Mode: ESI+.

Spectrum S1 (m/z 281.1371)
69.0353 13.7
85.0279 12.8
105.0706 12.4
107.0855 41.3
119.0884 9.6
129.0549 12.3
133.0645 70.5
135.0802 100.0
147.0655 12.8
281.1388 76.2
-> Ion formula C15H21O5+; adduct and structure open. Estimated probability 0.99. RT 45 s.
Annotated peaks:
m/z 85.0279 C4H5O2+ (loss of C11H16O3)
m/z 105.0706 C8H9+ (loss of C7H12O5)
m/z 107.0855 C8H11+ (loss of C7H10O5)
m/z 129.0549 C6H9O3+ (loss of C9H12O2)
m/z 133.0645 C9H9O+ (loss of C6H12O4)
m/z 135.0802 C9H11O+ (loss of C6H10O4)
m/z 147.0655 C6H11O4+ (loss of C9H10O)
m/z 281.1388 precursor

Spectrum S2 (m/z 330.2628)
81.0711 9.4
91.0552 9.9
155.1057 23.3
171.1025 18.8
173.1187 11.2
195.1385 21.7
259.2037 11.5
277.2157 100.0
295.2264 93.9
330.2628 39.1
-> Ion C18H36NO4+, likely [M+NH4]+ of C18H32O4; structure open. Estimated probability 0.91. RT 32 s.
Annotated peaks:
m/z 91.0552 C7H7+
m/z 171.1025 C9H15O3+ (loss of C9H21NO)
m/z 277.2157 C18H29O2+ (loss of 2 H2O + NH3)
m/z 295.2264 C18H31O3+ (loss of H2O + NH3)
m/z 330.2628 precursor

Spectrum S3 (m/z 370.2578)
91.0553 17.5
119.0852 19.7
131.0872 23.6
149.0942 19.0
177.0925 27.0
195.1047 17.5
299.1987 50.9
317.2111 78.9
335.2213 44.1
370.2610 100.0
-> Ion formula C20H36NO5+; adduct and structure open. Estimated probability 1.00. RT 28 s.
Annotated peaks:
m/z 91.0553 C7H7+
m/z 119.0852 C9H11+
m/z 195.1047 C14H13N+•
m/z 317.2111 C20H29O3+ (loss of 2 H2O + NH3)
m/z 335.2213 C20H31O4+ (loss of H2O + NH3)
m/z 370.2610 precursor

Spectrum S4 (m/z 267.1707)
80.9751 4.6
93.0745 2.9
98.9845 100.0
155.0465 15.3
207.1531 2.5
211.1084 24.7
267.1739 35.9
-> C12H27O4P, seen as [M+H]+; assigned to Tributyl phosphate, CCCCOP(=O)(OCCCC)OCCCC. Likely class: Organic phosphoric acids and derivatives. Estimated probability 0.92. RT 71 s.
Candidates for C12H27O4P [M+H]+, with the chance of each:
Tributyl phosphate, CCCCOP(=O)(OCCCC)OCCCC: 92%
none of these: 8%
Annotated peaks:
m/z 98.9845 H4O4P+ (loss of C12H24)
m/z 155.0465 C4H12O4P+ (loss of C8H16)
m/z 267.1739 precursor

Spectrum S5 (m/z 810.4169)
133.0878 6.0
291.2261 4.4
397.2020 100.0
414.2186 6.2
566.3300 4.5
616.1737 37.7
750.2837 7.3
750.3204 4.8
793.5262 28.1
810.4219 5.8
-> Unknown. RT 75 s.

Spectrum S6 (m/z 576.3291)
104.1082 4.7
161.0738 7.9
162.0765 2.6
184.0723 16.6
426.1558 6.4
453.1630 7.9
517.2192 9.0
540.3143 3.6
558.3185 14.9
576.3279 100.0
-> Ion formula C28H51NO9P+; adduct and structure open. Estimated probability 0.92. RT 34 s.
Annotated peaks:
m/z 184.0723 C9H12O4+•
m/z 558.3185 C28H49NO8P+ (loss of H2O)
m/z 576.3279 precursor

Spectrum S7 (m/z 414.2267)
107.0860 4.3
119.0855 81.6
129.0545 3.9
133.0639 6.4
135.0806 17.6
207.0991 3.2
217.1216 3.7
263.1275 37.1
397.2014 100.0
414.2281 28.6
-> Ion formula C24H32NO5+; adduct and structure open. Estimated probability 0.99. RT 59 s.
Annotated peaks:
m/z 107.0860 C8H11+
m/z 119.0855 C9H11+
m/z 135.0806 C9H11O+
m/z 263.1275 C15H19O4+ (loss of C9H13NO)
m/z 397.2014 C24H29O5+ (loss of NH3)
m/z 414.2281 precursor

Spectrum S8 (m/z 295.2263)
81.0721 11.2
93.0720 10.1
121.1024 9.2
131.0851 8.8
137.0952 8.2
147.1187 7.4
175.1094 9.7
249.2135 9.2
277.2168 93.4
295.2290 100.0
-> Ion formula C18H31O3+; adduct and structure open. Estimated probability 1.00. RT 32 s.
Annotated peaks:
m/z 121.1024 C9H13+ (loss of C9H18O3)
m/z 131.0851 C10H11+ (loss of C8H20O3)
m/z 277.2168 C18H29O2+ (loss of H2O)
m/z 295.2290 precursor

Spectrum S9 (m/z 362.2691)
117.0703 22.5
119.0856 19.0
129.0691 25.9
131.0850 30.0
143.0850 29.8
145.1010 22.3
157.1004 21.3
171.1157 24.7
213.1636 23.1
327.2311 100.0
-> Best ion formula, uncertain: C22H36NO3+. Estimated probability 0.82. RT 46 s.
Annotated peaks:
m/z 117.0703 C9H9+
m/z 119.0856 C9H11+
m/z 129.0691 C10H9+
m/z 131.0850 C10H11+
m/z 143.0850 C11H11+
m/z 145.1010 C11H13+
m/z 213.1636 C16H21+ (loss of C6H15NO3)
m/z 327.2311 C22H31O2+ (loss of H2O + NH3)

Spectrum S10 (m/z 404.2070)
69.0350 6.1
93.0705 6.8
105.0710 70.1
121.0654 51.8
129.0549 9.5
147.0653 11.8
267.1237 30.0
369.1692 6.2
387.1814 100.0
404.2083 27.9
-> Ion C22H30NO6+, likely [M+NH4]+ of C22H26O6; structure open. Estimated probability 0.99. RT 30 s.
Candidates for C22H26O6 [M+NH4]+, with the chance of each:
Cc1ccc(C2OC3COC(c4ccc(C)cc4)OC3C(C(O)CO)O2)cc1: 47%
Cc1cccc(C2OC3COC(c4cccc(C)c4)OC3C(C(O)CO)O2)c1: 6%
Cc1ccccc1C1OC2COC(c3ccccc3C)OC2C(C(O)CO)O1: 5%
Cc1ccc(C2OCC(C3OC(c4ccc(C)cc4)OC3C(O)CO)O2)cc1: 4%
none of these: 38%
Annotated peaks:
m/z 93.0705 C7H9+
m/z 105.0710 C8H9+
m/z 121.0654 C8H9O+
m/z 129.0549 C6H9O3+
m/z 147.0653 C6H11O4+
m/z 267.1237 C14H19O5+ (loss of C8H11NO)
m/z 369.1692 C22H25O5+ (loss of H2O + NH3)
m/z 387.1814 C22H27O6+ (loss of NH3)
m/z 404.2083 precursor

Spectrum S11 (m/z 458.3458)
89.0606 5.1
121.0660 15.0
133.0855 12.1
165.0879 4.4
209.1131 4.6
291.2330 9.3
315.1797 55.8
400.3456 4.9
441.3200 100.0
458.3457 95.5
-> Ion C25H48NO6+, likely [M+NH4]+ of C25H44O6; structure open. Likely class: Benzene and substituted derivatives. Estimated probability 0.98. RT 91 s.
Candidates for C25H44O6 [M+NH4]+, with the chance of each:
CCCCCCC(C)(C)c1ccc(OCCOCCOCCOCCOCCO)cc1: 50%
CCCCCCCCCc1ccc(OCCOCCOCCOCCOCCO)cc1: 6%
CCC(C)CCC(CC)c1ccc(OCCOCCOCCOCCOCCO)cc1: 4%
CCCCCC(C)(CC)c1ccc(OCCOCCOCCOCCOCCO)cc1: 4%
none of these: 36%
Annotated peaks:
m/z 121.0660 C8H9O+
m/z 315.1797 C16H27O6+ (loss of C9H21N)
m/z 441.3200 C25H45O6+ (loss of NH3)
m/z 458.3457 precursor

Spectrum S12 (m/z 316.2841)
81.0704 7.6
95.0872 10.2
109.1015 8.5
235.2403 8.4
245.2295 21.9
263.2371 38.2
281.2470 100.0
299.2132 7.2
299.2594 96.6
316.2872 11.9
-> Ion C18H38NO3+, likely [M+NH4]+ of C18H34O3; structure open. Likely class: Fatty Acyls. Estimated probability 0.98. RT 68 s.
Candidates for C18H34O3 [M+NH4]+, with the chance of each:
10-Oxooctadecanoic acid, CCCCCCCCC(=O)CCCCCCCCC(=O)O: 19%
FA 18:1+1O, CCCCCCCCC1OC1CCCCCCCC(=O)O: 13%
9-Oxooctadecanoic acid, CCCCCCCCCC(=O)CCCCCCCC(=O)O: 10%
8-oxo-octadecanoic acid, CCCCCCCCCCC(=O)CCCCCCC(=O)O: 3%
12-Oxooctadecanoic acid, CCCCCCC(=O)CCCCCCCCCCC(=O)O: 3%
none of these: 52%
Annotated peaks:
m/z 81.0704 C6H9+
m/z 109.1015 C8H13+
m/z 263.2371 C18H31O+ (loss of 2 H2O + NH3)
m/z 281.2470 C18H33O2+ (loss of H2O + NH3)
m/z 299.2594 C18H35O3+ (loss of NH3)
m/z 316.2872 precursor

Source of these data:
Organism or sample type: Rattus norvegicus
Study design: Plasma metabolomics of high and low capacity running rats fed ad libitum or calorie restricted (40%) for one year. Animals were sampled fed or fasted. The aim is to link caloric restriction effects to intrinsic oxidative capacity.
Sample metadata: material: plasma; feeding state: Fast; method: reversed phase LC-QTOF; genotype: low capacity runner; treatment: caloric restriction 40%; time: 52 weeks of diet
Dataset: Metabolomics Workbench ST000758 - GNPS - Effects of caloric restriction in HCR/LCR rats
